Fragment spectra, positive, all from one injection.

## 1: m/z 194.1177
80.0498 [19](C5H6N+ loss of C6H10O2) 87.0443 [55](C4H7O2+ loss of C7H9N) 98.0602 [31](C5H8NO+ loss of C6H8O) 106.0653 [11](C7H8N+ loss of C4H8O2) 107.0493 [12](C7H7O+ loss of C4H9NO)
108.0445 [46](C6H6NO+ loss of C5H10O) 120.0809 [12](C8H10N+ loss of C3H6O2) 135.0442 [89](C8H7O2+ loss of C3H9N) 136.0759 [39](C8H10NO+ loss of C3H6O) 148.0759 [44](C9H10NO+ loss of C2H6O)
152.0709 [11](C8H10NO2+ loss of C3H6) 166.0865 [69](C9H12NO2+ loss of C2H4) 176.0708 [13] 194.1178 [100](precursor)
Identity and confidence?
Composition C11H16NO2+; not identified further. Estimated probability 1.00. It comes off at 4.9 min.

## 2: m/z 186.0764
81.0337 [19](C5H5O+ loss of C3H7NO3) 84.0446 [8](C4H6NO+ loss of C4H6O3) 87.0443 [65](C4H7O2+ loss of C4H5NO2) 95.0493 [7](C6H7O+ loss of C2H5NO3) 100.0759 [11](C5H10NO+ loss of C3H2O3)
102.0551 [23](C4H8NO2+ loss of C4H4O2) 102.0915 [12](C5H12NO+ loss of C3O3) 128.0708 [100](C6H10NO2+ loss of C2H2O2) 142.0865 [9](C7H12NO2+ loss of CO2) 142.1229 [13]
146.0813 [19] 160.0759 [9] 170.0815 [12] 170.1180 [16]
Best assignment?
Composition C8H12NO4+; not identified further. Estimated probability 0.99. It comes off at 4.9 min.

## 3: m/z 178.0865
91.0544 [54](C7H7+ loss of C3H5NO2) 109.0286 [15](C6H5O2+ loss of C4H7N) 110.0603 [7](C6H8NO+ loss of C4H4O) 117.0700 [7](C9H9+ loss of CH3NO2) 119.0494 [100](C8H7O+ loss of C2H5NO)
122.0603 [19](C7H8NO+ loss of C3H4O) 122.0965 [7](C8H12N+ loss of C2O2) 132.0809 [8](C9H10N+ loss of CH2O2) 136.0759 [7](C8H10NO+ loss of C2H2O) 150.0551 [14](C8H8NO2+ loss of C2H4)
150.0916 [18](C9H12NO+ loss of CO) 160.0756 [7](C10H10NO+ loss of H2O) 172.9406 [8] 178.0867 [78](precursor)
Annotation?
Composition C10H12NO2+; not identified further. Estimated probability 1.00. It comes off at 5.0 min.

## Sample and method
Organism or sample type: Solanum lycopersicum
Mass spectrometer: Q Exactive
Extract: methanol-water (1:1)
Material: Core
Method: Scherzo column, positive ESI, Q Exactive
Project: Tomato Endophyte Positive Mode
Accession: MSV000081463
